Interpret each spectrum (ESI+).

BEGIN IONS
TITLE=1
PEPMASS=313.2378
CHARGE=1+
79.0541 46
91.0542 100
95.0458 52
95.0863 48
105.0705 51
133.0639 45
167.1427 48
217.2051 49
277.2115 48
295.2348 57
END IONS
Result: The ion is C18H33O4+. Eluted at 414 s.
Fragment ions: m/z 167.1427 C11H19O+ | m/z 133.0639 C9H9O+ | m/z 105.0705 C8H9+ | m/z 95.0863 C7H11+ | m/z 91.0542 C7H7+ | m/z 79.0541 C6H7+

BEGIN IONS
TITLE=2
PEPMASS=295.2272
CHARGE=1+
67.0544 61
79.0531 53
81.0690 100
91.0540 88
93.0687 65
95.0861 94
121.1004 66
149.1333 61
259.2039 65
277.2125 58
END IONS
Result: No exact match. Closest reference: FA 18:3 ([M+H]+ 279.2319), shifted by +15.9949 (+O). Likely C18H30O3, observed as [M+H]+. The formula is firmer than the structure. Eluted at 420 s.
Fragment ions: m/z 259.2039 C18H27O+ loss of 2 H2O | m/z 149.1333 C11H17+ | m/z 121.1004 C9H13+ | m/z 95.0861 C7H11+ | m/z 93.0687 C7H9+ | m/z 91.0540 C7H7+ | m/z 81.0690 C6H9+ | m/z 79.0531 C6H7+ | m/z 67.0544 C5H7+

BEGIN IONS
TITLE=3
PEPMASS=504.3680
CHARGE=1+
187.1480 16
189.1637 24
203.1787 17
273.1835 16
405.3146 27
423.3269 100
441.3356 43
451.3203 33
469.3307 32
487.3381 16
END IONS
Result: The ion is C30H50NO5+. Eluted at 417 s.
Fragment ions: m/z 487.3381 C30H47O5+ loss of NH3 | m/z 469.3307 C30H45O4+ loss of H2O + NH3 | m/z 451.3203 C30H43O3+ loss of 2 H2O + NH3 | m/z 441.3356 C29H45O3+ loss of CH5NO2 | m/z 423.3269 C29H43O2+ loss of CH7NO3 | m/z 405.3146 C29H41O+ loss of CH9NO4 | m/z 273.1835 C18H25O2+ | m/z 203.1787 C15H23+ | m/z 189.1637 C14H21+ | m/z 187.1480 C14H19+

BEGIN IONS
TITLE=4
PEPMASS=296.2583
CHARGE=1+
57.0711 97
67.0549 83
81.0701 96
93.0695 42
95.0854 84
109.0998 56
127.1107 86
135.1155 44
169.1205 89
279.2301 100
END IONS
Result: The ion is C18H34NO2+. Eluted at 419 s.
Fragment ions: m/z 279.2301 C18H31O2+ loss of NH3 | m/z 127.1107 C8H15O+ | m/z 95.0854 C7H11+ | m/z 93.0695 C7H9+ | m/z 81.0701 C6H9+ | m/z 67.0549 C5H7+ | m/z 57.0711 C4H9+

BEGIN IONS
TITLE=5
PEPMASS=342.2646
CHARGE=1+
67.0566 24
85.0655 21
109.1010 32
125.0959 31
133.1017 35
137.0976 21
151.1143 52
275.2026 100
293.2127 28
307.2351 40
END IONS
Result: Likely formula C19H32O4 ([M+NH4]+, ion C19H36NO4+). Eluted at 443 s.
Fragment ions: m/z 293.2127 C18H29O3+ loss of CH7NO | m/z 275.2026 C18H27O2+ loss of CH9NO2 | m/z 133.1017 C10H13+ | m/z 125.0959 C8H13O+ | m/z 109.1010 C8H13+ | m/z 85.0655 C5H9O+

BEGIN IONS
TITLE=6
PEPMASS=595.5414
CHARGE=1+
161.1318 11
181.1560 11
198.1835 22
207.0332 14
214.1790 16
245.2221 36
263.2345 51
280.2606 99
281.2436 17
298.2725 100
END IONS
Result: The ion is C36H71N2O4+. Eluted at 442 s.
Fragment ions: m/z 298.2725 C18H36NO2+ | m/z 263.2345 C13H31N2O3+ | m/z 245.2221 C13H29N2O2+ | m/z 214.1790 C12H24NO2+ | m/z 161.1318 C12H17+

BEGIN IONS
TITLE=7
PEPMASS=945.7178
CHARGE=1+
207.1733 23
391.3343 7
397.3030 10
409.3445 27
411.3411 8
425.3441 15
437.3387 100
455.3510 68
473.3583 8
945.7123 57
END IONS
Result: The ion is C60H97O8+. Eluted at 439 s.
Fragment ions: m/z 945.7123 precursor | m/z 455.3510 C30H47O3+ | m/z 437.3387 C30H45O2+ | m/z 425.3441 C29H45O2+ | m/z 409.3445 C29H45O+ | m/z 391.3343 C29H43+ | m/z 207.1733 C14H23O+

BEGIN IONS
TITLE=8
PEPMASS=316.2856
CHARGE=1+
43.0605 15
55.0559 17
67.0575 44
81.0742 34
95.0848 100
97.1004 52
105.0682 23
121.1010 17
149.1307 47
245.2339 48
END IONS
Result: The ion is C18H38NO3+. Eluted at 441 s.
Fragment ions: m/z 121.1010 C9H13+ | m/z 97.1004 C7H13+ | m/z 95.0848 C7H11+

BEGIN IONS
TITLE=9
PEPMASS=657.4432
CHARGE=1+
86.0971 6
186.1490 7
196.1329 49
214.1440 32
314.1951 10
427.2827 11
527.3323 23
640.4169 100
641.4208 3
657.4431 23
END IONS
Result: Enniatin B, C33H57N3O9, [M+NH4]+, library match (level 2). SMILES C1(=O)OC(C(C)C)C(=O)N(C)C(C(C)C)C(=O)OC(C(C)C)C(=O)N(C)C(C(C)C)C(=O)OC(C(C)C)C(=O)N(C)C1C(C)C. Eluted at 438 s.
Fragment ions: m/z 657.4431 precursor | m/z 640.4169 C33H58N3O9+ loss of NH3 | m/z 527.3323 C27H47N2O8+ | m/z 427.2827 C22H39N2O6+ | m/z 314.1951 C16H28NO5+ | m/z 214.1440 C11H20NO3+ | m/z 196.1329 C11H18NO2+ | m/z 186.1490 C10H20NO2+ | m/z 86.0971 C5H12N+

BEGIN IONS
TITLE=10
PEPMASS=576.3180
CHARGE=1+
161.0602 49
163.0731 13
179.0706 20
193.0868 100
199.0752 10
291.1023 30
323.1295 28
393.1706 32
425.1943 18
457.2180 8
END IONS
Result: Likely formula C31H42O9 ([M+NH4]+, ion C31H46NO9+). Eluted at 426 s.
Candidates for C31H42O9 [M+NH4]+, with the chance of each: COc1cc(C(OC)C(COC(=O)CC(C)C)Oc2ccc(C=CCOC(=O)CC(C)C)cc2OC)ccc1O: 0.13 | something else: 0.87
Fragment ions: m/z 291.1023 C19H15O3+ | m/z 199.0752 C13H11O2+ | m/z 193.0868 C11H13O3+ | m/z 179.0706 C10H11O3+ | m/z 161.0602 C10H9O2+

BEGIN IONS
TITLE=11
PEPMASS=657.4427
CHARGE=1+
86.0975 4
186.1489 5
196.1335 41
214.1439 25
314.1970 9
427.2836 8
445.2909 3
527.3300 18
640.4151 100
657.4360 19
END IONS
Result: [M+NH4]+ of Enniatin B (C33H57N3O9); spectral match. CC(C)C1OC(=O)C(C(C)C)N(C)C(=O)C(C(C)C)OC(=O)C(C(C)C)N(C)C(=O)C(C(C)C)OC(=O)C(C(C)C)N(C)C1=O. Eluted at 440 s.
Fragment ions: m/z 657.4360 precursor | m/z 640.4151 C33H58N3O9+ loss of NH3 | m/z 527.3300 C27H47N2O8+ | m/z 445.2909 C22H41N2O7+ | m/z 427.2836 C22H39N2O6+ | m/z 214.1439 C11H20NO3+ | m/z 196.1335 C11H18NO2+

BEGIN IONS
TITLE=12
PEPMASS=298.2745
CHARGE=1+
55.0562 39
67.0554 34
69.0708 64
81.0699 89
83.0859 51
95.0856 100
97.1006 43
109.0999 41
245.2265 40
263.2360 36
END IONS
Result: The ion is C18H36NO2+. Eluted at 442 s.
Fragment ions: m/z 263.2360 C18H31O+ loss of H2O + NH3 | m/z 245.2265 C18H29+ loss of 2 H2O + NH3 | m/z 97.1006 C7H13+ | m/z 95.0856 C7H11+ | m/z 83.0859 C6H11+ | m/z 81.0699 C6H9+ | m/z 69.0708 C5H9+ | m/z 67.0554 C5H7+

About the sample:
Source given for the study: unidentified soil organisms
Acquired on: TripleTOF 5600
Study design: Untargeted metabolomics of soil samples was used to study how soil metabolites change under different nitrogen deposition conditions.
Material: soil
Method: positive mode, TripleTOF 5600
Data set: Nitrogen deposition soil samples
Accession: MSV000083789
